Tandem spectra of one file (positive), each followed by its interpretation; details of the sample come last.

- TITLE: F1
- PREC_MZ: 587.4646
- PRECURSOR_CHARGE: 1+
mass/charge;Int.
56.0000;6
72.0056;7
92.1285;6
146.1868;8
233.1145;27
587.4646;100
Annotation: No annotation. RT = 8.2 min

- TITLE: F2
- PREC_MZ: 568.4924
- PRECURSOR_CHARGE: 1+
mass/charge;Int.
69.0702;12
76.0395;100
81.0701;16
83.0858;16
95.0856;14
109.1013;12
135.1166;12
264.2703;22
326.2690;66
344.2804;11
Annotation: Peaks explained: 326.2690 C19H36NO3+, 76.0395 C2H6NO2+. C34H66NO5+; most likely C34H65NO5 as [M+H]+. No structure assigned. Likely class: Carboxylic acids and derivatives. RT = 8.1 min.
Chance of each structure for C34H65NO5 [M+H]+: CC(C)CCCCCCCCCCCC(=O)OC(CCCCCCCCCCCC(C)C)CC(=O)NCC(=O)O 0.48; other 0.52

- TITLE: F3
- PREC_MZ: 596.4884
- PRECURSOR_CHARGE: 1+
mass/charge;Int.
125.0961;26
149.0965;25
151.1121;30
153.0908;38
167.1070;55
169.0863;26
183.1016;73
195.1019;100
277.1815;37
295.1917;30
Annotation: Assigned ions: 195.1019 C11H15O3+, 183.1016 C10H15O3+, 167.1070 C10H15O2+, 153.0908 C9H13O2+. C35H66NO6+; most likely C35H62O6 as [M+NH4]+. No structure assigned. RT = 7.7 min

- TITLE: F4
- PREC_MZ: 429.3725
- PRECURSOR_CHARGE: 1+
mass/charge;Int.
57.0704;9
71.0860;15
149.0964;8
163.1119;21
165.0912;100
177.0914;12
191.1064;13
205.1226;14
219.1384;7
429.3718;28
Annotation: Peaks explained: 165.0912 C10H13O2+, 163.1119 C11H15O+. Ion formula C29H49O2+; adduct and structure open. RT = 8.0 min

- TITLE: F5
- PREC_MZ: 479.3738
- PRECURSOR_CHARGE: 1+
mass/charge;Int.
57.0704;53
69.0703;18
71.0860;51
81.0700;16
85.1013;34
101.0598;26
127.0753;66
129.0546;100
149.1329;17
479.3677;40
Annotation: Peaks explained: 129.0546 C6H9O3+, 127.0753 C7H11O2+, 71.0860 C5H11+, 57.0704 C4H9+. Level 4: C29H51O5+. RT = 7.4 min

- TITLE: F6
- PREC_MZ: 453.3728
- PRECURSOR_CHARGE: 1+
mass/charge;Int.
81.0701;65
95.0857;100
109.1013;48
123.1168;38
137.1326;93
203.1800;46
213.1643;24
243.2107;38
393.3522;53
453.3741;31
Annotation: Main product ions: 393.3522 C29H45+, 137.1326 C10H17+, 95.0857 C7H11+, 81.0701 C6H9+. Ion formula C31H49O2+; adduct and structure open. RT = 7.6 min

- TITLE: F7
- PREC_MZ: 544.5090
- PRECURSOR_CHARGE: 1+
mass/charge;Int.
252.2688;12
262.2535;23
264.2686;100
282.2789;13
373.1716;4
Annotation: Assigned ions: 282.2789 C18H36NO+, 264.2686 C18H34N+, 262.2535 C18H32N+. [M+H-H2O]+ of Cer 18:1;O2/18:2, C36H67NO3 (rule-based lipid annotation). RT = 8.0 min

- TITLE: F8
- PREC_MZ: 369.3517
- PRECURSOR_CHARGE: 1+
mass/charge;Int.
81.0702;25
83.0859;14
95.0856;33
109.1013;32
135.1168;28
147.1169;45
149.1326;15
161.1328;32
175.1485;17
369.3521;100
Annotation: Ion formula C27H45+; adduct and structure open. RT = 8.2 min

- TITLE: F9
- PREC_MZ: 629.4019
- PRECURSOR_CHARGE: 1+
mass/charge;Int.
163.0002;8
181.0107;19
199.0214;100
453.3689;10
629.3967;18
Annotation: C35H58NaO8+; most likely C35H58O8 as [M+Na]+. No structure assigned. RT = 7.2 min.
Chance of each structure for C35H58O8 [M+Na]+: Cc1c(C)c2c(c(C)c1OC1OC(C(=O)O)C(O)C(O)C1O)CCC(C)(CCCC(C)CCCC(C)CCCC(C)C)O2 (in silico) 0.14; other 0.86

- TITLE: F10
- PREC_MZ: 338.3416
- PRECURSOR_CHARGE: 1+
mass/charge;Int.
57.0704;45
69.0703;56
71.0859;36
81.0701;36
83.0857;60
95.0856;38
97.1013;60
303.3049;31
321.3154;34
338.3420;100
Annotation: Peaks explained: 97.1013 C7H13+, 83.0857 C6H11+, 69.0703 C5H9+, 57.0704 C4H9+. Ion formula C22H44NO+; adduct and structure open. RT = 7.3 min

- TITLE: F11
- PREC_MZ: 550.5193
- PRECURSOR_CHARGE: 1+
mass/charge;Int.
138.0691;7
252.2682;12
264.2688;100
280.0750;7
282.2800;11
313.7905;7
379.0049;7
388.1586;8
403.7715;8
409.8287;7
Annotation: Head-group and chain ions give ceramide: Cer 18:1;O2/17:1, C35H67NO3, [M+H]+. RT = 8.2 min

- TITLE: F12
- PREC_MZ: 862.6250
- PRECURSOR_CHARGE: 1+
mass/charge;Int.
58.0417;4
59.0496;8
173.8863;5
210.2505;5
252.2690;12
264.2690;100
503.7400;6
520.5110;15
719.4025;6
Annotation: Peaks explained: 520.5110 C34H66NO2+, 264.2690 C18H34N+, 252.2690 C17H34N+, 59.0496 C3H7O+. C46H88NO13+; most likely C46H87NO13 as [M+H]+. No structure assigned. RT = 7.6 min

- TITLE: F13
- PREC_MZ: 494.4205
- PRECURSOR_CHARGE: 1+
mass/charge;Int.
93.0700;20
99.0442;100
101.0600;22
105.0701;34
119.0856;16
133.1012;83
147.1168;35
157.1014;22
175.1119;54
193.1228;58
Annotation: Assigned ions: 133.1012 C10H13+, 99.0442 C5H7O2+. Best ion formula, uncertain: C30H56NO4+. RT = 7.7 min

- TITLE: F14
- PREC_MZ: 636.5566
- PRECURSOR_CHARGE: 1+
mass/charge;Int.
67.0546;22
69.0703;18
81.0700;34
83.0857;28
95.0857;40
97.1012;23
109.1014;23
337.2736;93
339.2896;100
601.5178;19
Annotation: Fragments are those of a diacylglycerol. Mass fits DG 18:1_18:2, C39H70O5, as [M+NH4]+. Chain lengths come from the fragments; sn-positions and double-bond positions are open. RT = 8.6 min

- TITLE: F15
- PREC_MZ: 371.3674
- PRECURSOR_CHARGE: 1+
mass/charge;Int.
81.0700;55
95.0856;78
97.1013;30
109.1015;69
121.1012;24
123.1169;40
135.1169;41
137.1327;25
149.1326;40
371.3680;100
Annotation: Fragments: 109.1015 C8H13+, 95.0856 C7H11+, 81.0700 C6H9+. Ion formula C27H47+; adduct and structure open. Likely class: Steroids and steroid derivatives. RT = 8.2 min

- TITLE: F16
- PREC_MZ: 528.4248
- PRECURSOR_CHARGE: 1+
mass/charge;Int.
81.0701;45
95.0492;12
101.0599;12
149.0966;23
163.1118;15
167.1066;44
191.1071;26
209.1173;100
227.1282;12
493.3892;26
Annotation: Assigned ions: 493.3892 C30H53O5+, 209.1173 C12H17O3+, 167.1066 C10H15O2+, 81.0701 C6H9+. C30H58NO6+; most likely C30H54O6 as [M+NH4]+. No structure assigned. RT = 7.4 min

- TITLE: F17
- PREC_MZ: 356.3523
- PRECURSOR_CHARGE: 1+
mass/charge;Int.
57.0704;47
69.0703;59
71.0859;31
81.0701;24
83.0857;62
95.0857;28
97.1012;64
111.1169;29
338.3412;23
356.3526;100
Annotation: Main product ions: 97.1012 C7H13+, 83.0857 C6H11+, 69.0703 C5H9+, 57.0704 C4H9+. C22H46NO2+; most likely C22H45NO2 as [M+H]+. No structure assigned. Likely class: Fatty Acyls. RT = 7.4 min

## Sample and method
Sample origin: Homo sapiens
Acquired on: Q Exactive
Extract: ethanol-water (9:1)
Treatment: bacteriophage therapy with antibiotics
Method: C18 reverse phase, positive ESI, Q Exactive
Clinical group: Staphylococcus aureus device infection
Time: day 22
Material: feces swab
Project: Bacteriophage
